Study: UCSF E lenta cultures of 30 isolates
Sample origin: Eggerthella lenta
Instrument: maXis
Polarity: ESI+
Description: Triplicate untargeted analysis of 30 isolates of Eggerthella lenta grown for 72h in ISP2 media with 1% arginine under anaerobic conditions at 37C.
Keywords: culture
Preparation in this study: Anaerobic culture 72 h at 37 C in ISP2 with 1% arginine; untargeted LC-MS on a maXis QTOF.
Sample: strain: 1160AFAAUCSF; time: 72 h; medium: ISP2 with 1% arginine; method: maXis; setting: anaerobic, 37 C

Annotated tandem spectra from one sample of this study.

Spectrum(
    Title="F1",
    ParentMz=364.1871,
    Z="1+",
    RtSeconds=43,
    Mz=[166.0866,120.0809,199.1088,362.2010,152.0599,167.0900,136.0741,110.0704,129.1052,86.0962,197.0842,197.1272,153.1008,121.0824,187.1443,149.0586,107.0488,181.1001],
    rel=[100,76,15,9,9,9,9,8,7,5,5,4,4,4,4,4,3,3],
    ion=["C9H12NO2+","C8H10N+","C9H15N2O3+","","","","","","","C5H12N+","","","","","","","",""]
)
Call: Likely formula C18H25N3O5 ([M+H]+, ion C18H26N3O5+). (p = 0.94)

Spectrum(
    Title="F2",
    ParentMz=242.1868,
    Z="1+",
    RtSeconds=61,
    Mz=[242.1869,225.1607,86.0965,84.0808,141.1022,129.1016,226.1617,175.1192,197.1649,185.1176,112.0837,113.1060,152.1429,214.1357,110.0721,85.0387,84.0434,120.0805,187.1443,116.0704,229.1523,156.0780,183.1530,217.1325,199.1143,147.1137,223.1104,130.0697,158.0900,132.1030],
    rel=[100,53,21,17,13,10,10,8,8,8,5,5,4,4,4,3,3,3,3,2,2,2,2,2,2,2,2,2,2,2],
    ion=["precursor","C12H21N2O2+ (NH3 lost)","C5H12N+","C5H10N+","C7H13N2O+","C6H13N2O+","","","C11H21N2O+ (CH3NO lost)","","","","C10H18N+ (C2H6N2O2 lost)","","C5H8N3+","","","C8H10N+","C9H19N2O2+ (C3H5N lost)","C5H10NO2+","","C6H10N3O2+ (C6H14 lost)","","","","","","","",""]
)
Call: Likely formula C12H23N3O2 ([M+H]+, ion C12H24N3O2+). (p = 0.85).
Possible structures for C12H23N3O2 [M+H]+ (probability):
- 3-(4-aminobutyl)-6-(2-methylpropyl)piperazine-2,5-dione, CC(C)CC1NC(=O)C(CCCCN)NC1=O: 0.11
- 3-(4-aminobutyl)-6-[(2S)-butan-2-yl]piperazine-2,5-dione, CCC(C)C1NC(=O)C(CCCCN)NC1=O (in silico): 0.03
- none of these: 0.86

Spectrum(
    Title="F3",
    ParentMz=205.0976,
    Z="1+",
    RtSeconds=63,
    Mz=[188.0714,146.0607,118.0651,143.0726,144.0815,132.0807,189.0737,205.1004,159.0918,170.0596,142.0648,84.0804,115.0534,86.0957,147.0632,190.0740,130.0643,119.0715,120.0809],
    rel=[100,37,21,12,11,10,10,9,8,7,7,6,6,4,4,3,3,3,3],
    ion=["C11H10NO2+ (NH3 lost)","C9H8NO+ (C2H5NO lost)","C8H8N+ (piece *c1c[nH]c2ccccc12)","C10H9N+•","C10H10N+ (CH3NO2 lost)","C9H10N+ (piece *Cc1c[nH]c2ccccc12)","","","C10H11N2+ tryptophan immonium","C11H8NO+ (H2O + NH3 lost)","C10H8N+ (CH5NO2 lost)","","C9H7+ (C2H6N2O2 lost)","","","","","",""]
)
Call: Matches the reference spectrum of Tryptophan. Formula C11H12N2O2, ion [M+H]+, structure NC(Cc1c[nH]c2ccccc12)C(=O)O.

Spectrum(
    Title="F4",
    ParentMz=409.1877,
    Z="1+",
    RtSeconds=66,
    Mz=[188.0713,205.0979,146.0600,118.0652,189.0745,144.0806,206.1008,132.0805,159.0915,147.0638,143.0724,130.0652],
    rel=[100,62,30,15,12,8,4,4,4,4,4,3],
    ion=["C11H10NO2+","C11H13N2O2+","C9H8NO+","C8H8N+","","C10H10N+","","C9H10N+","C10H11N2+","","",""]
)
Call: The ion is C22H25N4O4+. (p = 0.99)

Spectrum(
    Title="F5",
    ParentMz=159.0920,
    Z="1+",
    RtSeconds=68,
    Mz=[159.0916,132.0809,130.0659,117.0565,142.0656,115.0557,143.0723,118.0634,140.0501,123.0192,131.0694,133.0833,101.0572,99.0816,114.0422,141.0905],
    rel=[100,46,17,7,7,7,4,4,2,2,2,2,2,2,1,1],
    ion=["precursor","C9H10N+ (HCN lost)","C9H8N+ (CH3N lost)","C8H7N+•","C10H8N+ (NH3 lost)","","","","","","","","","","",""]
)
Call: Likely formula C10H10N2 ([M+H]+, ion C10H11N2+). Likely class: Indoles and derivatives. (p = 0.90).
Possible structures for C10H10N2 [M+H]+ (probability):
- 1,2,3,4-tetrahydropyrrolo[2,3-b]indole, c1ccc2c3c([nH]c2c1)NCC3: 0.39
- 3-(aziridin-2-yl)-1H-indole, c1ccc2c(C3CN3)c[nH]c2c1: 0.10
- 2-(1H-indol-3-yl)ethanimine, N=CCc1c[nH]c2ccccc12: 0.06
- none of these: 0.45

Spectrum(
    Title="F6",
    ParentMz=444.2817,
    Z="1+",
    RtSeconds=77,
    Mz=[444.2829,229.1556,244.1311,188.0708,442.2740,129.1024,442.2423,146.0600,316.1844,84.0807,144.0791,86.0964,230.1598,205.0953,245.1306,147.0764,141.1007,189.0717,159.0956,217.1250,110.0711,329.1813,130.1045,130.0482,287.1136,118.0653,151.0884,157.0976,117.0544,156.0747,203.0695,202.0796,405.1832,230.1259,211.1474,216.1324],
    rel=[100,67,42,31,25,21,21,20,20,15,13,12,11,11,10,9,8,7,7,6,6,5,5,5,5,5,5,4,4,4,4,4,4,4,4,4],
    ion=["precursor","C11H21N2O3+","","C11H10NO2+","","C6H13N2O+","","C9H8NO+","","C5H10N+","","C5H12N+","","","","C5H11N2O3+","","","","","C5H8N3+","C14H25N4O5+","","","","C8H8N+","","C7H13N2O2+","C5H9O3+","","","","","C8H16N5O3+","C16H19+",""]
)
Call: Likely formula C20H37N5O6 ([M+H]+, ion C20H38N5O6+). (p = 0.95)

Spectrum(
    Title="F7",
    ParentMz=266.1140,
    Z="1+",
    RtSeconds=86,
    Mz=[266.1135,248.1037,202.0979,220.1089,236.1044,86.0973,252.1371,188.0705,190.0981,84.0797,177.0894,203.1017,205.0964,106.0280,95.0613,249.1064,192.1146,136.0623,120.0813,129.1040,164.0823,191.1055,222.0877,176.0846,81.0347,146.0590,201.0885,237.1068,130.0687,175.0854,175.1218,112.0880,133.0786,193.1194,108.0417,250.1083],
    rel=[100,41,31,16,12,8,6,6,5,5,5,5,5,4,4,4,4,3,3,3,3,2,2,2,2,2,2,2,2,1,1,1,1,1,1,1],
    ion=["precursor","C12H14N3O3+ (H2O lost)","C11H12N3O+ (CH2O2 + H2O lost)","C11H14N3O2+ (CH2O2 lost)","C11H14N3O3+ (CH2O lost)","C5H12N+","","C11H10NO2+ (CH6N2O2 lost)","C10H12N3O+ (C2H4O3 lost)","","C9H11N3O+•","","C11H13N2O2+ (CH3NO2 lost)","C6H4NO+","C5H7N2+","","","","C8H10N+","","C8H10N3O+","","C10H12N3O3+ (C2H4O lost)","","","","","","","","","","","","",""]
)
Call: Likely formula C12H15N3O4 ([M+H]+, ion C12H16N3O4+). (p = 0.87)

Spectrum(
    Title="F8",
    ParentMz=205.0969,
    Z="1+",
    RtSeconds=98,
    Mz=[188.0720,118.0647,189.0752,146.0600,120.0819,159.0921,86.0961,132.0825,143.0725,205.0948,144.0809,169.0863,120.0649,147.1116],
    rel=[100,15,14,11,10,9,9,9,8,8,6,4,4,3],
    ion=["C11H10NO2+ (NH3 lost)","C8H8N+ (C3H5NO2 lost)","","C9H8NO+ (C2H5NO lost)","","C10H11N2+ (CH2O2 lost)","","","","","C10H10N+ (CH3NO2 lost)","","",""]
)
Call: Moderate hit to Tryptophan, NC(Cc1c[nH]c2ccccc12)C(=O)O; C11H12N2O2 as [M+H]+. The formula is firmer than the structure. The isomer O=C(O)CNCc1c[nH]c2ccccc12 fits about as well.

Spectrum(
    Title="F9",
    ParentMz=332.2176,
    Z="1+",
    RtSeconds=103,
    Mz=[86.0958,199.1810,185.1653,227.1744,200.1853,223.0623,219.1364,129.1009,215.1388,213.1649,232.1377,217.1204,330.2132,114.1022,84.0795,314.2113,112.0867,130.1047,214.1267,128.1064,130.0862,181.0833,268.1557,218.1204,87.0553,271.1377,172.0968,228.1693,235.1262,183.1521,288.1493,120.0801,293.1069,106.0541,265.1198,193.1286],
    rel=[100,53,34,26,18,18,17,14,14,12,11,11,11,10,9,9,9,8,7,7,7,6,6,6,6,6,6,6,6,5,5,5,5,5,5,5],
    ion=["C5H12N+","C11H23N2O+","C10H21N2O+","C12H23N2O2+","","","C12H17N3O+•","","C10H19N2O3+","","","C12H15N3O+•","","C5H12N3+","","","C5H10N3+","","","C7H14NO+","C6H12NO2+","C5H13N2O5+","C14H22NO4+ (CH8N2O lost)","","C3H7N2O+","","C8H14NO3+","","","","","C8H10N+","","","",""]
)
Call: Likely formula C15H29N3O5 ([M+H]+, ion C15H30N3O5+). (p = 0.92)

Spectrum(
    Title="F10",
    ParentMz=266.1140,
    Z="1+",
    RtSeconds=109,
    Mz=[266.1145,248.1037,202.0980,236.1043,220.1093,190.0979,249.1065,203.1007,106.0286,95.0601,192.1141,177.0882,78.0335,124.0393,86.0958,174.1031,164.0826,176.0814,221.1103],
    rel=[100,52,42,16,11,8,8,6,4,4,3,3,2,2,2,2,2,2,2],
    ion=["precursor","C12H14N3O3+ (H2O lost)","C11H12N3O+ (CH2O2 + H2O lost)","C11H14N3O3+ (CH2O lost)","C11H14N3O2+ (CH2O2 lost)","C10H12N3O+ (C2H4O3 lost)","","","C6H4NO+","C5H7N2+","C10H14N3O+ (C2H2O3 lost)","C6H13N2O4+ (C6H3N lost)","C5H4N+","C6H6NO2+","","","","",""]
)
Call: Likely formula C12H15N3O4 ([M+H]+, ion C12H16N3O4+). (p = 0.89)

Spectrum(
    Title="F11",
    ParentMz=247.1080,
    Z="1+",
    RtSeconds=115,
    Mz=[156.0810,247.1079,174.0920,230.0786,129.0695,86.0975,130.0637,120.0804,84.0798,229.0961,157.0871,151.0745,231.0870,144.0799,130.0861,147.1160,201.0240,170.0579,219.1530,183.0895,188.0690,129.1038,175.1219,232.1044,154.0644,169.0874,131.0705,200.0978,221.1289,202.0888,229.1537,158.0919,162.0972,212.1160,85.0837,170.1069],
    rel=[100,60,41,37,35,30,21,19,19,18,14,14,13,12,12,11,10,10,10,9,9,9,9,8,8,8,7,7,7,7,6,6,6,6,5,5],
    ion=["C11H10N+ (C2H5NO3 lost)","precursor","C11H12NO+ (C2H3NO2 lost)","","C10H9+","","","C8H10N+","","","","","","","","","","","","","","","","","","","C6H11O3+","","","","","","","","",""]
)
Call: Likely formula C13H14N2O3 ([M+H]+, ion C13H15N2O3+). (p = 0.94).
Possible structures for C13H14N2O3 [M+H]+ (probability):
- O=C(O)C1Cc2c([nH]c3ccccc23)C(CO)N1: 0.17
- none of these: 0.83

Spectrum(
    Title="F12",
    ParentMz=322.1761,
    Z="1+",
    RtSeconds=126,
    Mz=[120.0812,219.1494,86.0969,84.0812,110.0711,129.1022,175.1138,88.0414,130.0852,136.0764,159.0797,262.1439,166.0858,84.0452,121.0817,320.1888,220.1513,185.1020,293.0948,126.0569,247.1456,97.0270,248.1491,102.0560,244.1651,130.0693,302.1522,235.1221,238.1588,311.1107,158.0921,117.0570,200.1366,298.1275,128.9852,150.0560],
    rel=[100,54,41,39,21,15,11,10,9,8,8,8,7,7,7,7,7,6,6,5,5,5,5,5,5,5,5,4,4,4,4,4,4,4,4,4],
    ion=["C8H10N+","C13H19N2O+","C5H12N+","C5H10N+","C5H8N3+","C6H13N2O+","","","","C8H10NO+","","C15H20NO3+ (CH4N2O lost)","C9H12NO2+","C4H6NO+","","","","","","","C14H19N2O2+ (C2H5NO2 lost)","","","C4H8NO2+","","","","","","","C6H12N3O2+","","","","",""]
)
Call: Likely formula C16H23N3O4 ([M+H]+, ion C16H24N3O4+). (p = 0.95).
Possible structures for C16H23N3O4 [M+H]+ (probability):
- Phe-Val-Gly, CC(C)C(NC(=O)C(N)Cc1ccccc1)C(=O)NCC(=O)O: 0.17
- Val-Phe-Gly, CC(C)C(N)C(=O)NC(Cc1ccccc1)C(=O)NCC(=O)O: 0.08
- Phe-Gly-Val, CC(C)C(NC(=O)CNC(=O)C(N)Cc1ccccc1)C(=O)O: 0.04
- none of these: 0.71
